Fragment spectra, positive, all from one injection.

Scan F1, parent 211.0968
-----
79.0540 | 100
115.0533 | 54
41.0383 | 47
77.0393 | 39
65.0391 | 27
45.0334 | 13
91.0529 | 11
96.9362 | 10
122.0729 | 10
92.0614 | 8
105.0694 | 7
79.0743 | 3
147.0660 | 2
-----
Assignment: Ion C11H15O4+, likely [M+H]+ of C11H14O4; structure open. RT = 225 s.
Annotated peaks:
- 41.0383 C3H5+
- 45.0334 C2H5O+
- 65.0391 C5H5+
- 79.0540 C6H7+
- 105.0694 C8H9+
- 115.0533 C9H7+ (loss of C2H8O4)

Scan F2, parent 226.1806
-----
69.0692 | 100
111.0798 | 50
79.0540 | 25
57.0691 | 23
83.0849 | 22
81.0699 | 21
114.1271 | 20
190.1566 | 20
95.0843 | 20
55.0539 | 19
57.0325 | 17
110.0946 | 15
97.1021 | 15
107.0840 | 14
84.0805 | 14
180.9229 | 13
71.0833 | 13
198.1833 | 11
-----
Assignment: Composition C13H24NO2+; not identified further. RT = 282 s.
Annotated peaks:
- 55.0539 C4H7+
- 57.0325 C3H5O+
- 57.0691 C4H9+
- 69.0692 C5H9+
- 79.0540 C6H7+
- 81.0699 C6H9+
- 83.0849 C6H11+
- 84.0805 C5H10N+
- 95.0843 C7H11+
- 111.0798 C7H11O+
- 114.1271 C7H16N+

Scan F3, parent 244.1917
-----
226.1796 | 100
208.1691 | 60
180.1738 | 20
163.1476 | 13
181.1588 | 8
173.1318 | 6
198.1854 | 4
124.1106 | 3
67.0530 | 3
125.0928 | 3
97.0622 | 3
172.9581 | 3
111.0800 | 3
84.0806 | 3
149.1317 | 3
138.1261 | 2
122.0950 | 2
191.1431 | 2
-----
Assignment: Ion C13H26NO3+, likely [M+H]+ of C13H25NO3; structure open. RT = 288 s.
Annotated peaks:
- 163.1476 C12H19+ (loss of CH7NO3)
- 173.1318 C13H17+ (loss of H9NO3)
- 180.1738 C12H22N+ (loss of CH2O2 + H2O)
- 181.1588 C12H21O+ (loss of CH5NO2)
- 198.1854 C12H24NO+ (loss of CH2O2)
- 208.1691 C13H22NO+ (loss of 2 H2O)
- 226.1796 C13H24NO2+ (loss of H2O)
Candidates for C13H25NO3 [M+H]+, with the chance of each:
- 13-amino-13-oxotridecanoic acid, NC(=O)CCCCCCCCCCCC(=O)O (in silico), p=0.21
- not listed, p=0.79

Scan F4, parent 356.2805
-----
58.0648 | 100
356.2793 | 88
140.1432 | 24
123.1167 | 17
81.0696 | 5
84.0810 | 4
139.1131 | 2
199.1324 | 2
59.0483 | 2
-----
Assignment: Composition C20H38NO4+; not identified further. RT = 305 s.
Annotated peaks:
- 58.0648 C3H8N+
- 81.0696 C6H9+
- 123.1167 C9H15+
- 140.1432 C9H18N+
- 356.2793 C20H38NO4+ precursor

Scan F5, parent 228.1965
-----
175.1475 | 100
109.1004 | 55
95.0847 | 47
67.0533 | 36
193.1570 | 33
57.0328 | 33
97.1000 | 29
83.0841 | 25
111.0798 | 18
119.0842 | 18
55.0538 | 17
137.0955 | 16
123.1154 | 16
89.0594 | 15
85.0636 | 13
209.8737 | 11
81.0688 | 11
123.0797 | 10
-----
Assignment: Composition C13H26NO2+; not identified further. RT = 321 s.
Annotated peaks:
- 55.0538 C4H7+
- 57.0328 C3H5O+
- 67.0533 C5H7+
- 81.0688 C6H9+
- 85.0636 C5H9O+
- 95.0847 C7H11+
- 97.1000 C7H13+
- 109.1004 C8H13+
- 111.0798 C7H11O+
- 119.0842 C9H11+
- 123.0797 C8H11O+
- 175.1475 C13H19+ (loss of 2 H2O + NH3)

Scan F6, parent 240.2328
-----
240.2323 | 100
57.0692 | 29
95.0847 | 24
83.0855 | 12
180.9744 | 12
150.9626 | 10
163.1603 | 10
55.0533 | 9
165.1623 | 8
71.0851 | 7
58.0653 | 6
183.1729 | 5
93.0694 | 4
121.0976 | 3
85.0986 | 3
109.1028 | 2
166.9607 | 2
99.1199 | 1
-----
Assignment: Composition C15H30NO+; not identified further. RT = 339 s.
Annotated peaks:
- 55.0533 C4H7+
- 57.0692 C4H9+
- 58.0653 C3H8N+
- 71.0851 C5H11+
- 83.0855 C6H11+
- 93.0694 C7H9+
- 95.0847 C7H11+
- 165.1623 C12H21+ (loss of C3H9NO)
- 183.1729 C12H23O+ (loss of C3H7N)
- 240.2323 C15H30NO+ precursor
Candidates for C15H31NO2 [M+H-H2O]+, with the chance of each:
- Lauric isopropanolamide, CCCCCCCCCCCC(=O)NCC(C)O, p=0.15
- N-(3-hydroxypropyl)dodecanamide, CCCCCCCCCCCC(=O)NCCCO, p=0.08
- not listed, p=0.77

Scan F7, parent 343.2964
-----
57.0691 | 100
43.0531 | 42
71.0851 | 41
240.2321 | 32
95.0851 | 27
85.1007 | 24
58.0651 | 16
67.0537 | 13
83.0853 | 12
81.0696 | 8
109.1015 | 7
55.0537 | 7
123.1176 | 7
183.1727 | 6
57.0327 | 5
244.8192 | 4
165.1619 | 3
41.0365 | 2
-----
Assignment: C19H38N2O3, seen as [M+H]+. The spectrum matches Lauramidopropyl betaine, CCCCCCCCCCCC(=O)NCCC[N+](C)(C)CC(=O)[O-] (MSI level 2). Chain isomers are possible. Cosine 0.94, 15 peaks. RT = 341 s.
Annotated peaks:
- 43.0531 C3H7+
- 55.0537 C4H7+
- 57.0691 C4H9+
- 58.0651 C3H8N+
- 67.0537 C5H7+
- 71.0851 C5H11+
- 81.0696 C6H9+
- 83.0853 C6H11+
- 85.1007 C6H13+
- 95.0851 C7H11+
- 109.1015 C8H13+
- 183.1727 C12H23O+
- 240.2321 C15H30NO+

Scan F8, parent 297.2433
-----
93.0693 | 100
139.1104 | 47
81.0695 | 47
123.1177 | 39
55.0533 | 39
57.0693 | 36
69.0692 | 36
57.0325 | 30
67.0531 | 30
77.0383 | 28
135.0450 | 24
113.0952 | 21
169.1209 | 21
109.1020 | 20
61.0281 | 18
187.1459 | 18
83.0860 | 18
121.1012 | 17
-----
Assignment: Composition C18H33O3+; not identified further. RT = 348 s.
Annotated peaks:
- 55.0533 C4H7+
- 57.0325 C3H5O+
- 57.0693 C4H9+
- 61.0281 C2H5O2+
- 67.0531 C5H7+
- 69.0692 C5H9+
- 77.0383 C6H5+
- 81.0695 C6H9+
- 83.0860 C6H11+
- 93.0693 C7H9+
- 113.0952 C7H13O+
- 121.1012 C9H13+
- 139.1104 C9H15O+
- 169.1209 C10H17O2+

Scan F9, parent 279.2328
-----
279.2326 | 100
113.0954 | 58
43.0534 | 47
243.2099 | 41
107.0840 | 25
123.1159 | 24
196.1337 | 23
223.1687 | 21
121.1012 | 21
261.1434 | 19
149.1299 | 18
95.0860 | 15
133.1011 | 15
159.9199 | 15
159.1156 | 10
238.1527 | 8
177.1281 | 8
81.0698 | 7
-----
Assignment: Composition C18H31O2+; not identified further. Possibly formed in the source. RT = 349 s.
Annotated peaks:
- 43.0534 C3H7+
- 81.0698 C6H9+
- 95.0860 C7H11+
- 113.0954 C7H13O+
- 121.1012 C9H13+
- 123.1159 C9H15+
- 133.1011 C10H13+
- 223.1687 C14H23O2+ (loss of C4H8)
- 243.2099 C18H27+ (loss of 2 H2O)
- 279.2326 C18H31O2+ precursor

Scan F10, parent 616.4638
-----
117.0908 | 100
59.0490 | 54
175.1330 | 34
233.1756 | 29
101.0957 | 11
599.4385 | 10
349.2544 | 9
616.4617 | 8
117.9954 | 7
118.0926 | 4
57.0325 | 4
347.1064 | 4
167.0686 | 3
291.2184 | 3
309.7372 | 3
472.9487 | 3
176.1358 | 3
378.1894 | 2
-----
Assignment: Composition C30H66NO11+; not identified further. RT = 359 s.
Annotated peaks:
- 59.0490 C3H7O+
- 101.0957 C6H13O+
- 117.0908 C6H13O2+
- 175.1330 C9H19O3+
- 233.1756 C15H23NO+•
- 616.4617 C30H66NO11+ precursor

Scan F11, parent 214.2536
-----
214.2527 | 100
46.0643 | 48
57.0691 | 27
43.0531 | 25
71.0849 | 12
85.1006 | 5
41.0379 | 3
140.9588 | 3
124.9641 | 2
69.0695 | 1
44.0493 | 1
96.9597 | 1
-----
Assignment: [M+H]+ of C14H31N: N,N-Dimethyldodecylamine, CCCCCCCCCCCCN(C)C, or an isomer much like it. RT = 367 s.
Annotated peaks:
- 41.0379 C3H5+
- 46.0643 C2H8N+
- 57.0691 C4H9+
- 71.0849 C5H11+
- 85.1006 C6H13+
- 214.2527 C14H32N+ precursor
Candidates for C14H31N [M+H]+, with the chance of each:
- N,N-Dimethyldodecylamine, CCCCCCCCCCCCN(C)C, p=0.99
- not listed, p=0.01

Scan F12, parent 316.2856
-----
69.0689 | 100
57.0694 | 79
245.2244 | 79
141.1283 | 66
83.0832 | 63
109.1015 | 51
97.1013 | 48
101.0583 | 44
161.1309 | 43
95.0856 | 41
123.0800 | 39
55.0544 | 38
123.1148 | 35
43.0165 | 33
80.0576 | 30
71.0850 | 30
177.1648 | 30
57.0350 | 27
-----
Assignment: Composition C18H38NO3+; not identified further. RT = 370 s.
Annotated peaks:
- 55.0544 C4H7+
- 57.0694 C4H9+
- 69.0689 C5H9+
- 71.0850 C5H11+
- 95.0856 C7H11+
- 97.1013 C7H13+
- 109.1015 C8H13+
- 123.0800 C8H11O+
- 245.2244 C18H29+ (loss of H9NO3)

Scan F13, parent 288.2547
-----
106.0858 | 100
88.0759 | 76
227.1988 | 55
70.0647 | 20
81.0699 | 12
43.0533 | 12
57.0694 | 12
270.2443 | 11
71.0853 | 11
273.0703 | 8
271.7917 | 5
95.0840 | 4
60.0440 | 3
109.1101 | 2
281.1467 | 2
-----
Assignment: Neutral formula C16H33NO3 ([M+H]+); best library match Lauryl diethanolamide, SMILES CCCCCCCCCCCC(=O)N(CCO)CCO. Branching and double-bond position are not determined by this spectrum. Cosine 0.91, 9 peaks. RT = 393 s.
Annotated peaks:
- 57.0694 C4H9+
- 70.0647 C4H8N+
- 71.0853 C5H11+
- 81.0699 C6H9+
- 88.0759 C4H10NO+
- 106.0858 C4H12NO2+
- 227.1988 C14H27O2+ (loss of C2H7NO)

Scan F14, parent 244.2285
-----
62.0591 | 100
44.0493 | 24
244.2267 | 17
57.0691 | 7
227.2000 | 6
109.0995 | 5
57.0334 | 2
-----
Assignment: Lipid: NAE 12:0 (C14H29NO2, [M+H]+). Branching and the place of the chain on the backbone are not determined. RT = 399 s.
Annotated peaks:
- 44.0493 C2H6N+
- 57.0691 C4H9+
- 62.0591 C2H8NO+
- 227.2000 C14H27O2+ (loss of NH3)
- 244.2267 C14H30NO2+ precursor

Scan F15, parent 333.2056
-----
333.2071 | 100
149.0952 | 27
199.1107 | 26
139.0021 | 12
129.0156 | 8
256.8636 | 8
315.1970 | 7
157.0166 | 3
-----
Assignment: Unassigned. RT = 406 s

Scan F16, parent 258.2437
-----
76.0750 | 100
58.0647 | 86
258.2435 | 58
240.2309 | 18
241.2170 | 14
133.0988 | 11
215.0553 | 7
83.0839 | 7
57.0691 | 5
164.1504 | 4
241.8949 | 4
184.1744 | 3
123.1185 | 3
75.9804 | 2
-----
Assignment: Putatively Lauric isopropanolamide (C15H31NO2, [M+H]+): CCCCCCCCCCCC(=O)NCC(C)O Branching and double-bond position are not determined by this spectrum. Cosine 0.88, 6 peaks. RT = 412 s.
Annotated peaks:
- 57.0691 C4H9+
- 58.0647 C3H8N+
- 76.0750 C3H10NO+
- 240.2309 C15H30NO+ (loss of H2O)
- 258.2435 C15H32NO2+ precursor

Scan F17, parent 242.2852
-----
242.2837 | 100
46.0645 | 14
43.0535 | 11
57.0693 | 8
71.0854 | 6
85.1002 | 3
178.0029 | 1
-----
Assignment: Composition C16H36N+; not identified further. RT = 413 s.
Annotated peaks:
- 43.0535 C3H7+
- 46.0645 C2H8N+
- 57.0693 C4H9+
- 71.0854 C5H11+
- 85.1002 C6H13+
- 242.2837 C16H36N+ precursor

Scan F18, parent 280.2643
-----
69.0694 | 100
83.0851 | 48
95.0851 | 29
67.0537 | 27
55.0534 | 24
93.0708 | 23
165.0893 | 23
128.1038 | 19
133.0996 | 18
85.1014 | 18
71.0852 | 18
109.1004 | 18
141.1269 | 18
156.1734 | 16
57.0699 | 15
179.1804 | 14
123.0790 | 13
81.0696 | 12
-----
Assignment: Composition C18H34NO+; not identified further. RT = 422 s.
Annotated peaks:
- 55.0534 C4H7+
- 57.0699 C4H9+
- 67.0537 C5H7+
- 69.0694 C5H9+
- 71.0852 C5H11+
- 81.0696 C6H9+
- 83.0851 C6H11+
- 85.1014 C6H13+
- 95.0851 C7H11+
- 109.1004 C8H13+
- 123.0790 C8H11O+
- 141.1269 C9H17O+
- 156.1734 C10H22N+

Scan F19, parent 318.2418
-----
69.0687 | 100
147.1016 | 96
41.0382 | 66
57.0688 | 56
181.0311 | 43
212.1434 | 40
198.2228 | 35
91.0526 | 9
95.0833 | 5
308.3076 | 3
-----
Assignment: Composition C18H33NNaO2+; not identified further. Another ion of the same compound would help confirm this. RT = 424 s.
Annotated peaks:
- 41.0382 C3H5+
- 57.0688 C4H9+
- 69.0687 C5H9+

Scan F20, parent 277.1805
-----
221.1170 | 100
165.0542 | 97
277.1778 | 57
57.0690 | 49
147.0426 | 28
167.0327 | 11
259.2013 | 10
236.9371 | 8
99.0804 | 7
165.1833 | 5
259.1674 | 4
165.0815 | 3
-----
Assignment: Composition C17H25O3+; not identified further. RT = 424 s.
Annotated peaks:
- 57.0690 C4H9+
- 99.0804 C6H11O+
- 147.0426 C9H7O2+
- 165.0542 C9H9O3+
- 221.1170 C13H17O3+ (loss of C4H8)
- 259.1674 C17H23O2+ (loss of H2O)
- 277.1778 C17H25O3+ precursor

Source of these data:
Instrument: 6545 Q-TOF LC/MS
Run type: blank
Title: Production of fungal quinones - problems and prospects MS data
